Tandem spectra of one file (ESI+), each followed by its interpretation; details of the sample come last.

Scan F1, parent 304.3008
(304.3012, 10000) (precursor); (213.2408, 593); (212.2375, 3601) (C14H30N+ (C7H8 lost)); (92.0575, 906); (91.1266, 95); (91.0547, 5791) (C7H7+).
Interpretation: Benzododecinium, CCCCCCCCCCCC[N+](C)(C)Cc1ccccc1 or a close isomer (C21H38N, [M]+). Likely class: Benzene and substituted derivatives. Estimated probability 0.96. Eluted at 686 s.
Candidates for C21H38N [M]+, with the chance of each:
  Benzododecinium, CCCCCCCCCCCC[N+](C)(C)Cc1ccccc1 (0.96)
  something else (0.04)

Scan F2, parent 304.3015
(304.3015, 10000) (precursor); (213.2406, 733); (212.2372, 4333) (C14H30N+ (C7H8 lost)); (92.0574, 1104); (91.1265, 117); (91.0548, 6084) (C7H7+); (65.0385, 77).
Interpretation: Benzododecinium, CCCCCCCCCCCC[N+](C)(C)Cc1ccccc1 or a close isomer (C21H38N, [M]+). Likely class: Benzene and substituted derivatives. Estimated probability 0.95. Eluted at 675 s.
Candidates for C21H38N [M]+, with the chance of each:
  Benzododecinium, CCCCCCCCCCCC[N+](C)(C)Cc1ccccc1 (0.95)
  something else (0.05)

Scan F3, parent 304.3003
(304.3008, 10000) (precursor); (213.2410, 473); (212.2374, 2864) (C14H30N+ (C7H8 lost)); (92.0576, 756); (91.1266, 80); (91.0545, 5337) (C7H7+).
Interpretation: Benzododecinium, CCCCCCCCCCCC[N+](C)(C)Cc1ccccc1 or a close isomer (C21H38N, [M]+). Likely class: Benzene and substituted derivatives. Estimated probability 0.96. Eluted at 659 s.
Candidates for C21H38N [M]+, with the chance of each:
  Benzododecinium, CCCCCCCCCCCC[N+](C)(C)Cc1ccccc1 (0.96)
  something else (0.04)

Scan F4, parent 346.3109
(346.3103, 10000) (precursor); (254.2477, 475) (C16H32NO+ (C7H8 lost)); (212.2086, 859); (211.2056, 6724) (C14H27O+); (169.1590, 163); (136.1113, 507) (C9H14N+); (123.1172, 187); (109.1009, 497) (C8H13+); (97.1009, 147); (95.0851, 1082) (C7H11+); (92.0570, 213); (91.0539, 3389) (C7H7+); (85.1012, 436) (C6H13+); (83.0853, 218); (81.0697, 616) (C6H9+); (71.0487, 459) (C4H7O+).
Interpretation: Ion C23H40NO+, likely [M]+ of C23H40NO; structure open. Likely class: Benzene and substituted derivatives. Estimated probability 0.97. Eluted at 658 s.
Candidates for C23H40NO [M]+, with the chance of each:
  CCCCCCCCCCC(=O)CCC[N+](C)(C)Cc1ccccc1 (in silico) (0.17)
  something else (0.83)

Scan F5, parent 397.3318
(296.2935, 776); (200.1723, 1008); (199.1692, 10000) (C12H23O2+); (182.1618, 656); (181.1583, 5679) (C12H21O+); (163.1475, 4277) (C12H19+); (125.0962, 807) (C8H13O+); (121.1005, 774) (C9H13+); (111.0803, 469) (C7H11O+); (107.0857, 1157) (C8H11+); (97.1014, 615) (C7H13+); (97.0649, 547) (C6H9O+); (83.0856, 1102) (C6H11+); (81.0695, 886) (C6H9+).
Interpretation: Ion formula C24H45O4+; adduct and structure open. Likely class: Lactones. Estimated probability 1.00. Eluted at 694 s.

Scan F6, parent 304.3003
(304.2994, 10000) (precursor); (302.2840, 501); (212.2366, 831) (C14H30N+ (C7H8 lost)); (136.1113, 340) (C9H14N+); (92.0576, 380); (91.0539, 5723) (C7H7+).
Interpretation: Ion formula C21H38N+; adduct and structure open. Likely class: Benzene and substituted derivatives. Estimated probability 1.00. Eluted at 656 s.

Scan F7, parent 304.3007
(304.3008, 10000) (precursor); (213.2406, 540); (212.2371, 3374) (C14H30N+ (C7H8 lost)); (92.0573, 847); (91.1264, 90); (91.0545, 5483) (C7H7+); (65.0385, 58).
Interpretation: Benzododecinium, CCCCCCCCCCCC[N+](C)(C)Cc1ccccc1 or a close isomer (C21H38N, [M]+). Likely class: Benzene and substituted derivatives. Estimated probability 0.95. Eluted at 688 s.
Candidates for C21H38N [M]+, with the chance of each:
  Benzododecinium, CCCCCCCCCCCC[N+](C)(C)Cc1ccccc1 (0.95)
  something else (0.05)

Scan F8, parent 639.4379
(322.2275, 162); (321.2248, 1561); (320.2216, 7803) (C19H30NO3+); (302.2111, 100); (274.2161, 253); (167.0892, 878); (166.0861, 10000) (C9H12NO2+); (155.1427, 360); (149.0594, 231); (121.0844, 373); (120.0805, 5874); (95.0856, 137); (85.1009, 130).
Interpretation: Ion formula C38H59N2O6+; adduct and structure open. Likely class: Carboxylic acids and derivatives. Estimated probability 0.97. Eluted at 680 s.

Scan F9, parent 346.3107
(346.3110, 10000) (precursor); (254.2488, 520); (212.2092, 1250); (211.2059, 7568) (C14H27O+); (136.1120, 579) (C9H14N+); (109.1012, 572) (C8H13+); (95.0855, 1589) (C7H11+); (92.0579, 242); (91.0539, 3860) (C7H7+); (85.1016, 502) (C6H13+); (81.0699, 682) (C6H9+); (71.0853, 216); (71.0486, 575) (C4H7O+); (67.0542, 293).
Interpretation: Ion C23H40NO+, likely [M]+ of C23H40NO; structure open. Estimated probability 0.74. Eluted at 661 s.
Candidates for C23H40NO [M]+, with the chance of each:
  CCCCCCCCCC(=O)CCCC[N+](C)(C)Cc1ccccc1 (in silico) (0.19)
  something else (0.81)

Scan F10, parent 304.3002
(304.2998, 10000) (precursor); (302.2848, 72); (213.2407, 233); (212.2370, 1649) (C14H30N+ (C7H8 lost)); (92.0574, 467); (91.0540, 5933) (C7H7+).
Interpretation: Ion formula C21H38N+; adduct and structure open. Likely class: Benzene and substituted derivatives. Estimated probability 1.00. Eluted at 658 s.

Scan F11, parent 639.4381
(321.2264, 1602); (320.2227, 8232) (C19H30NO3+); (304.2977, 339); (167.0899, 839); (166.0863, 10000) (C9H12NO2+); (155.1423, 388); (149.0600, 287); (121.0835, 712); (120.0807, 6084); (101.0592, 264).
Interpretation: Ion formula C38H59N2O6+; adduct and structure open. Likely class: Carboxylic acids and derivatives. Estimated probability 0.97. Eluted at 681 s.

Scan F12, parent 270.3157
(270.3154, 10000) (precursor); (186.2215, 68); (159.1934, 319); (158.1901, 2676) (C10H24N+); (156.1745, 291) (C10H22N+); (130.1589, 78); (71.0852, 102).
Interpretation: Ion formula C18H40N+; adduct and structure open. Likely class: Organonitrogen compounds. Estimated probability 1.00. Eluted at 656 s.

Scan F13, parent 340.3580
(340.3573, 10000) (precursor); (186.2216, 868) (C12H28N+); (156.1470, 565); (155.1429, 5669) (C10H19O+); (99.0804, 3313) (C6H11O+); (95.0856, 291) (C7H11+); (91.0540, 714); (85.0643, 217); (83.0861, 181); (71.0855, 1190) (C5H11+).
Interpretation: Ion formula C22H46NO+; adduct and structure open. Estimated probability 0.96. Eluted at 697 s.

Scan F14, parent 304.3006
(304.3008, 10000) (precursor); (213.2407, 530); (212.2373, 3232) (C14H30N+ (C7H8 lost)); (92.0574, 849); (91.1265, 88); (91.0545, 5415) (C7H7+); (65.0386, 55).
Interpretation: Benzododecinium, CCCCCCCCCCCC[N+](C)(C)Cc1ccccc1 or a close isomer (C21H38N, [M]+). Likely class: Benzene and substituted derivatives. Estimated probability 0.95. Eluted at 689 s.
Candidates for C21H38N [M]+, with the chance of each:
  Benzododecinium, CCCCCCCCCCCC[N+](C)(C)Cc1ccccc1 (0.95)
  something else (0.05)

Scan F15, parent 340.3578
(340.3578, 10000) (precursor); (200.2010, 809) (C12H26NO+); (186.2214, 964) (C12H28N+); (184.2068, 111); (155.1429, 315) (C10H19O+); (95.0853, 149) (C7H11+); (91.0540, 203); (85.0646, 1155) (C5H9O+); (81.0693, 92) (C6H9+); (71.0487, 99) (C4H7O+).
Interpretation: Ion C22H46NO+, likely [M]+ of C22H46NO; structure open. Estimated probability 0.89. Eluted at 662 s.
Candidates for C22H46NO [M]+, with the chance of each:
  CCCCCCCCCC[N+](C)(C)CCCCCCCCC(C)=O (in silico) (0.19)
  something else (0.81)

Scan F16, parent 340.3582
(340.3571, 10000) (precursor); (186.2226, 904); (156.1460, 680); (155.1429, 5835) (C10H19O+); (99.0802, 3413) (C6H11O+); (95.0866, 264); (91.0538, 931); (85.0641, 262) (C5H9O+); (81.0695, 291) (C6H9+); (71.0853, 1394) (C5H11+).
Interpretation: Ion formula C22H46NO+; adduct and structure open. Estimated probability 0.96. Eluted at 699 s.

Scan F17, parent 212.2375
(212.2375, 10000) (precursor); (183.1498, 332); (154.0733, 352); (98.0594, 435); (86.0962, 884) (C5H12N+); (84.0801, 177) (C5H10N+); (70.0651, 692) (C4H8N+).
Interpretation: Ion formula C14H30N+; adduct and structure open. Estimated probability 0.99. Eluted at 675 s.

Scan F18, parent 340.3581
(340.3573, 10000) (precursor); (202.2153, 146); (201.2045, 196); (200.2008, 1802) (C12H26NO+); (198.1850, 119) (C12H24NO+); (187.2248, 284); (186.2215, 2301) (C12H28N+); (184.2060, 623) (C12H26N+); (97.1009, 195) (C7H13+); (95.0853, 188) (C7H11+); (83.0855, 270) (C6H11+); (81.0693, 118) (C6H9+); (69.0704, 81).
Interpretation: Ion C22H46NO+, likely [M]+ of C22H46NO; structure open. Estimated probability 0.95. Eluted at 652 s.
Candidates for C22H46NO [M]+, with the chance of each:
  CCCCCCCCCC[N+](C)(C)CCCCCCCCC(C)=O (in silico) (0.21)
  something else (0.79)

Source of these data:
Sample origin: Burkholderia
Acquired on: impact
Sample metadata: medium: LB; strain: Burkholderia cenocepacia K56-2; extract: solid-phase extraction; genotype: hmgA variant
Data set: Burkholderia trimethoprim LB
